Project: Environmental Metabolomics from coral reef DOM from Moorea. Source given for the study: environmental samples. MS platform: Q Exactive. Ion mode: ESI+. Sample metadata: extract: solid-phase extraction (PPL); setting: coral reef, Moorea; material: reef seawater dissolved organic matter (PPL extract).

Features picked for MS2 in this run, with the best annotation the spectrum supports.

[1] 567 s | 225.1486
81.0336 6 C5H5O+
81.0701 6 C6H9+
91.0543 4 C7H7+
95.0491 8 C6H7O+
100.1120 6
105.0699 4 C8H9+
109.0648 7 C7H9O+
109.1012 6 C8H13+
119.0855 5 C9H11+
133.1012 6 C10H13+ (loss of C3H8O3)
137.0961 9 C9H13O+ (loss of C4H8O2)
147.1169 8 C11H15+ (loss of C2H6O3)
151.1118 16 C10H15O+ (loss of C3H6O2)
165.0911 4 C10H13O2+ (loss of C3H8O)
165.1275 100 C11H17O+ (loss of C2H4O2)
193.1225 6 C12H17O2+ (loss of CH4O)
225.1489 6 C13H21O3+ (precursor)
ID: C13H21O3+; most likely C13H20O3 as [M+H]+. No structure assigned.

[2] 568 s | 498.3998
83.0857 9 C6H11+
89.0597 100 C4H9O2+
97.1012 13 C7H13+
105.0335 16 C7H5O+
111.1168 10 C8H15+
133.0859 67 C6H13O3+
135.0804 8 C9H11O+
177.1122 22 C8H17O4+
179.0703 23 C10H11O3+
195.1227 5 C8H19O5+
209.1171 9 C12H17O3+
239.1488 5 C10H23O6+
283.1748 45 C12H27O7+
463.3628 22 C25H51O7+ (loss of H2O + NH3)
ID: C25H56NO8+; most likely C25H52O8 as [M+NH4]+. No structure assigned.

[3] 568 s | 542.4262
83.0857 10 C6H11+
89.0598 100 C4H9O2+
95.0855 4 C7H11+
97.1012 14 C7H13+
111.1168 11 C8H15+
125.1324 4 C9H17+
133.0859 74 C6H13O3+
177.1122 21 C8H17O4+
221.1382 4 C10H21O5+
239.1487 5 C10H23O6+
283.1748 5 C12H27O7+
327.2011 31 C14H31O8+
507.3892 19 C27H55O8+ (loss of H2O + NH3)
ID: C27H60NO9+; most likely C27H56O9 as [M+NH4]+. No structure assigned.

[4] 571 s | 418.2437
101.0597 19 C5H9O2+
111.0440 44 C6H7O2+
129.0546 57 C6H9O3+
147.0652 24 C6H11O4+
183.1016 25 C10H15O3+
201.1121 100 C10H17O4+
255.1589 6 C14H23O4+
329.1592 12 C16H25O7+ (loss of C4H11NO)
401.2171 28 C20H33O8+ (loss of NH3)
ID: Composition C20H36NO8+; not identified further.

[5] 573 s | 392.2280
111.0441 17 C6H7O2+
115.0755 6 C6H11O2+
129.0547 7 C6H9O3+
143.0704 11 C7H11O3+
161.0810 8 C7H13O4+
215.1280 100 C11H19O4+
ID: C18H34NO8+; most likely C18H30O8 as [M+NH4]+. No structure assigned.
Ranked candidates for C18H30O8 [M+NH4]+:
- 27% COC(=O)CCCCC(=O)OCCCCOC(=O)CCCCC(=O)OC
- 73% other

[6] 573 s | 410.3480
79.0544 5 C6H7+
81.0700 8 C6H9+
83.0857 13 C6H11+
89.0598 84
91.0542 8 C7H7+
93.0699 8 C7H9+
95.0856 7 C7H11+
97.1012 15 C7H13+
105.0699 7 C8H9+
107.0702 8 C4H11O3+
107.0856 5 C8H11+
111.1169 11 C8H15+
117.0698 7 C9H9+
119.0855 8 C9H11+
131.0856 9 C10H11+
133.0860 48
143.0856 6 C11H11+
145.1012 8 C11H13+
147.0806 5 C10H11O+
151.0966 9 C6H15O4+
159.0805 6
169.1012 8
177.1123 14
187.1117 6
195.1228 100 C8H19O5+
211.1688 10 C13H23O2+
375.3108 23 C21H43O5+ (loss of H2O + NH3)
410.3429 12 C21H48NO6+ (precursor)
ID: C21H48NO6+; most likely C21H44O6 as [M+NH4]+. No structure assigned.

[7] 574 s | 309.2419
79.0544 9 C6H7+
81.0700 16 C6H9+
83.0857 5 C6H11+
91.0542 6 C7H7+
93.0699 15 C7H9+
95.0492 10 C6H7O+
95.0855 13 C7H11+
97.1012 6 C7H13+
99.0805 27 C6H11O+
105.0699 6 C8H9+
107.0856 11 C8H11+
109.1012 9 C8H13+
113.0961 6 C7H13O+
119.0855 6 C9H11+
121.1012 13 C9H13+
125.0961 6 C8H13O+
133.1011 7 C10H13+
135.1168 7 C10H15+
137.0962 5 C9H13O+
139.1117 7 C9H15O+
147.1168 6 C11H15+
151.1118 18 C10H15O+
161.1326 6 C12H17+
165.1275 10 C11H17O+
179.1431 5 C12H19O+
221.1538 7 C14H21O2+ (loss of C5H12O)
277.2160 100 C18H29O2+ (loss of CH4O)
309.2412 70 C19H33O3+ (precursor)
ID: Composition C19H33O3+; not identified further. Likely class: Fatty Acyls.

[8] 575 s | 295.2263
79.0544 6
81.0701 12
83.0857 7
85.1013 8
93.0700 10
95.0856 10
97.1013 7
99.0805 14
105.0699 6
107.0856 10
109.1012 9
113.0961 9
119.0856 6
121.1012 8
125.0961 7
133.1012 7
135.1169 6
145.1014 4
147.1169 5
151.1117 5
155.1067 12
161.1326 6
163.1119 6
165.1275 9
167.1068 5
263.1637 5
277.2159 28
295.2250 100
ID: Unassigned.

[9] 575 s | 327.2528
79.0544 13 C6H7+
81.0700 35 C6H9+
85.1013 40 C6H13+
93.0699 28 C7H9+
95.0855 38 C7H11+
97.0648 12 C6H9O+
97.1012 15 C7H13+
99.0804 16 C6H11O+
107.0855 19 C8H11+
109.1012 10 C8H13+
111.1169 10 C8H15+
113.0961 48 C7H13O+
121.1012 74 C9H13+
131.0855 13 C10H11+
135.1167 9 C10H15+
139.1117 77 C9H15O+
141.1273 14 C9H17O+
147.1169 12 C11H15+
149.0961 26 C10H13O+
151.1118 10 C10H15O+
155.1066 24 C9H15O2+
165.1275 12 C11H17O+
167.1067 15 C10H15O2+
183.1380 33 C11H19O2+
217.1435 36 C11H21O4+
277.2159 100 C18H29O2+ (loss of CH6O2)
295.2264 37 C18H31O3+ (loss of CH4O)
309.2420 44 C19H33O3+ (loss of H2O)
ID: C19H35O4+; most likely C19H34O4 as [M+H]+. No structure assigned. Likely class: Fatty Acyls.

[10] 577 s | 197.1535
81.0701 17 C6H9+
83.0493 3 C5H7O+
83.0857 6 C6H11+
85.0649 3 C5H9O+
91.0543 4 C7H7+
93.0700 4 C7H9+
95.0856 16 C7H11+
97.1014 5 C7H13+
105.0700 6 C8H9+ (loss of C4H12O2)
107.0854 5 C8H11+ (loss of C4H10O2)
109.0649 10 C7H9O+ (loss of C5H12O)
109.1013 10 C8H13+ (loss of C4H8O2)
119.0856 6 C9H11+ (loss of C3H10O2)
121.1012 4 C9H13+ (loss of C3H8O2)
123.0805 14 C8H11O+ (loss of C4H10O)
123.1167 5 C9H15+ (loss of C3H6O2)
127.0754 16 C7H11O2+ (loss of C5H10)
133.1011 3 C10H13+ (loss of C2H8O2)
135.1167 3 C10H15+ (loss of C2H6O2)
137.0598 4
137.0962 4 C9H13O+ (loss of C3H8O)
141.0910 6 C8H13O2+ (loss of C4H8)
147.1169 8 C11H15+ (loss of CH6O2)
151.1482 7 C11H19+ (loss of CH2O2)
165.1278 4 C11H17O+ (loss of CH4O)
179.0254 3
179.1066 7
197.1536 100 C12H21O2+ (precursor)
ID: Composition C12H21O2+; not identified further.

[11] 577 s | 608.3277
83.0492 8 C5H7O+
101.0597 8 C5H9O2+
111.0440 62 C6H7O2+
115.0753 7 C6H11O2+
129.0545 12 C6H9O3+
143.0702 13 C7H11O3+
169.0859 18 C9H13O3+
187.0964 33 C9H15O4+
201.1120 100 C10H17O4+
227.1277 12 C12H19O4+
245.1382 42 C12H21O5+
373.1857 14 C18H29O8+
387.2013 25 C19H31O8+
431.2274 8 C21H35O9+
573.2907 8 C28H45O12+ (loss of H2O + NH3)
ID: C28H50NO13+; most likely C28H46O13 as [M+NH4]+. No structure assigned.

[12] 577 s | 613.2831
83.0492 3 C5H7O+
97.1012 2 C7H13+
101.0597 3 C5H9O2+
111.0440 19 C6H7O2+
115.0753 2 C6H11O2+
125.0961 3 C8H13O+
129.0546 4 C6H9O3+
143.0703 3 C7H11O3+
169.0471 5 C6H10NaO4+
169.0859 4 C9H13O3+
183.0628 10 C7H12NaO4+
187.0965 6 C9H15O4+
191.0677 2 C9H12NaO3+
201.1120 11 C10H17O4+
209.0784 4 C9H14NaO4+
223.0942 4 C10H16NaO4+
227.0891 16 C9H16NaO5+
227.1253 3 C10H20NaO4+
245.1382 5 C12H21O5+
267.1201 8 C12H20NaO5+
355.1367 2 C15H24NaO8+
369.1520 26 C16H26NaO8+
409.1834 12 C19H30NaO8+
413.1782 28 C18H30NaO9+
453.2095 11 C21H34NaO9+
613.2834 100 C28H46NaO13+ (precursor)
ID: C28H46NaO13+; most likely C28H46O13 as [M+Na]+. No structure assigned.

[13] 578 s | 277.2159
79.0544 15 C6H7+
81.0701 31 C6H9+
93.0699 30 C7H9+
95.0855 27 C7H11+
105.0700 17 C8H9+
107.0855 29 C8H11+
109.1012 22 C8H13+
119.0855 22 C9H11+
121.1012 29 C9H13+
133.1012 23 C10H13+
135.1168 21 C10H15+
145.1011 12 C11H13+
147.1168 18 C11H15+
149.0963 16 C10H13O+
149.1324 22 C11H17+
157.1009 14
159.1172 12 C12H15+
161.0962 12 C11H13O+
161.1326 14 C12H17+
165.1275 12 C11H17O+
171.1168 16
185.1325 16
199.1114 12
203.1431 25 C14H19O+ (loss of C4H10O)
217.1226 23
245.1171 13
259.2050 27 C18H27O+ (loss of H2O)
277.2154 100 C18H29O2+ (precursor)
ID: Composition C18H29O2+; not identified further. May be an in-source fragment of 7.

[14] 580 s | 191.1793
79.0544 5 C6H7+
83.0857 17 C6H11+
91.0542 12 C7H7+
93.0699 23 C7H9+ (loss of C7H14)
95.0855 4 C7H11+ (loss of C7H12)
105.0699 11 C8H9+ (loss of C6H14)
107.0855 47 C8H11+ (loss of C6H12)
109.1013 4 C8H13+ (loss of C6H10)
119.0856 29 C9H11+ (loss of C5H12)
120.0933 6
121.1012 33 C9H13+ (loss of C5H10)
133.1012 8 C10H13+ (loss of C4H10)
135.1168 100 C10H15+ (loss of C4H8)
149.1326 11 C11H17+ (loss of C3H6)
191.1794 20 C14H23+ (precursor)
ID: Composition C14H23+; not identified further.

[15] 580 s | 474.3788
79.0543 12 C6H7+
81.0701 33 C6H9+
88.0215 11
91.0540 11 C7H7+
93.0701 15 C7H9+
95.0855 36 C7H11+
105.0701 10 C8H9+
107.0856 18 C8H11+
109.1012 21 C8H13+
111.0805 26 C7H11O+
119.0857 12 C9H11+
121.1012 26 C9H13+
125.0961 22 C8H13O+
131.0855 12 C10H11+
133.1013 16 C10H13+
135.1170 17 C10H15+
145.1012 11 C11H13+
147.1168 20 C11H15+
149.1325 11 C11H17+
159.1166 9 C12H15+
161.1325 15 C12H17+
175.1482 15 C13H19+
325.2897 11 C24H37+
343.3000 100 C24H39O+
361.3088 17
371.2962 14
407.3156 13 C25H43O4+ (loss of CH9NO2)
447.3459 10
ID: C26H52NO6+; most likely C26H48O6 as [M+NH4]+. No structure assigned.

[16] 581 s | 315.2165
81.0701 5 C6H9+
83.0493 21 C5H7O+
93.0699 4 C7H9+
95.0856 7 C7H11+
101.0597 52 C5H9O2+
105.0699 5 C8H9+
107.0856 5 C8H11+
111.0441 97 C6H7O2+
119.0855 5 C9H11+
121.1013 4 C9H13+
123.0804 15 C8H11O+
129.0546 100 C6H9O3+
131.0856 6 C10H11+
145.1011 5 C11H13+
147.0652 73 C6H11O4+
157.1016 4 C12H13+
159.0804 4 C11H11O+
171.1169 5 C13H15+
175.0156 5
185.0811 6 C9H13O4+
203.0912 14 C9H15O5+
213.1278 5 C15H17O+
269.1909 4
297.1859 4
315.2183 91 C17H31O5+ (precursor)
ID: Composition C17H31O5+; not identified further.

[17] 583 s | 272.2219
85.0649 5 C5H9O+
111.0441 6 C6H7O2+
130.1591 19 C8H20N+
212.2010 69 C13H26NO+ (loss of C2H4O2)
240.1959 100 C14H26NO2+ (loss of CH4O)
254.2479 6
ID: Composition C15H30NO3+; not identified further. Likely class: Fatty Acyls.

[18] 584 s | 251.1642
81.0700 6 C6H9+
93.0699 6 C7H9+
95.0493 5 C6H7O+
95.0855 6 C7H11+
107.0855 7 C8H11+
109.0648 5 C7H9O+
109.1012 4 C8H13+
121.1014 7 C9H13+
131.0857 6 C10H11+
133.1014 5 C10H13+
135.0804 6 C9H11O+
139.0389 11 C7H7O3+
145.1011 7 C11H13+
149.0418 7
149.0961 5 C10H13O+
159.1167 6 C12H15+ (loss of C3H8O3)
163.0575 6
163.1116 7 C11H15O+ (loss of C4H8O2)
173.1326 10 C13H17+ (loss of C2H6O3)
177.0733 9
177.1275 21 C12H17O+ (loss of C3H6O2)
191.1066 5 C12H15O2+ (loss of C3H8O)
191.1431 12 C13H19O+ (loss of C2H4O2)
195.1016 69 C11H15O3+ (loss of C4H8)
205.1587 7 C14H21O+ (loss of CH2O2)
219.1382 15 C14H19O2+ (loss of CH4O)
233.1549 6
251.1642 100 C15H23O3+ (precursor)
ID: C15H23O3+; most likely C15H22O3 as [M+H]+. No structure assigned.

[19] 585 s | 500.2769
79.0545 34 C6H7+
81.0700 50 C6H9+
83.0857 20 C6H11+
89.0598 68
91.0543 50 C7H7+
93.0700 54 C7H9+
95.0856 43 C7H11+
105.0701 42 C8H9+
107.0856 42 C8H11+
109.1012 24 C8H13+
117.0700 28 C9H9+
119.0858 45 C9H11+
121.1013 29 C9H13+
129.0549 29 C6H9O3+
131.0857 44 C10H11+
133.0862 35
133.1010 32 C10H13+
135.0807 24 C9H11O+
145.1015 36 C11H13+
147.1170 24 C11H15+
157.1017 20 C12H13+
159.1170 26 C12H15+
168.1381 23 C10H18NO+
170.1541 41 C10H20NO+
285.1797 25
328.2637 22 C22H34NO+
359.2585 100 C23H35O3+
447.3488 21
ID: Fragments are those of a lysophosphatidylethanolamine. Mass fits LPE 20:5, C25H42NO7P, as [M+H]+.

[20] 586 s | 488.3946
81.0701 47 C6H9+
93.0699 24 C7H9+
95.0855 57 C7H11+
107.0856 28 C8H11+
109.1012 44 C8H13+
111.0805 35 C7H11O+
119.0855 16 C9H11+
121.1012 44 C9H13+
125.0961 33 C8H13O+
133.1011 21 C10H13+
135.1167 30 C10H15+
145.1013 14 C11H13+
147.1169 30 C11H15+
149.1325 26 C11H17+
159.1169 13 C12H15+
161.1327 23 C12H17+
173.1324 16 C13H17+
175.1482 35 C13H19+
339.3049 34 C25H39+
357.3153 100 C25H41O+
367.3004 26
375.3262 13 C25H43O2+
385.3102 66 C26H41O2+
403.3208 68 C26H43O3+ (loss of CH11NO3)
417.3367 17 C27H45O3+ (loss of H9NO3)
421.3312 24 C26H45O4+ (loss of CH9NO2)
435.3477 14 C27H47O4+ (loss of 2 H2O + NH3)
453.3572 16 C27H49O5+ (loss of H2O + NH3)
ID: C27H54NO6+; most likely C27H50O6 as [M+NH4]+. No structure assigned.

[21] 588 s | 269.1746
95.0855 6 C7H11+
107.0855 4 C8H11+
109.1012 18 C8H13+
125.0961 4 C8H13O+
135.0804 11 C9H11O+
137.0961 9 C9H13O+
139.0754 12 C8H11O2+
149.1326 12 C11H17+
151.1482 12 C11H19+
167.1431 8 C11H19O+
175.1481 4 C13H19+ (loss of C2H6O4)
191.1431 7 C13H19O+ (loss of C2H6O3)
193.1588 8 C13H21O+ (loss of C2H4O3)
195.1380 100 C12H19O2+ (loss of C3H6O2)
237.1485 6 C14H21O3+ (loss of CH4O)
269.1735 11 C15H25O4+ (precursor)
ID: C15H25O4+; most likely C15H24O4 as [M+H]+. No structure assigned.

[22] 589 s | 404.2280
81.0700 6 C6H9+
83.0493 11 C5H7O+
93.0699 5 C7H9+
95.0854 7 C7H11+
97.0647 4 C6H9O+
105.0699 6 C8H9+
107.0854 5 C8H11+
109.1012 5 C8H13+
111.0441 38 C6H7O2+
115.0753 8 C6H11O2+
121.1008 4 C9H13+
123.0805 5 C8H11O+
129.0548 16 C6H9O3+
133.1014 5 C10H13+
141.0910 6 C8H13O2+
143.0703 9 C7H11O3+
161.0815 6 C7H13O4+
165.0913 4 C10H13O2+
169.0862 12 C9H13O3+
201.1120 100 C10H17O4+
227.1278 75 C12H19O4+
239.0552 7
351.1807 11 C19H27O6+ (loss of 2 H2O + NH3)
368.2493 26
372.3268 9
ID: C19H34NO8+; most likely C19H30O8 as [M+NH4]+. No structure assigned.
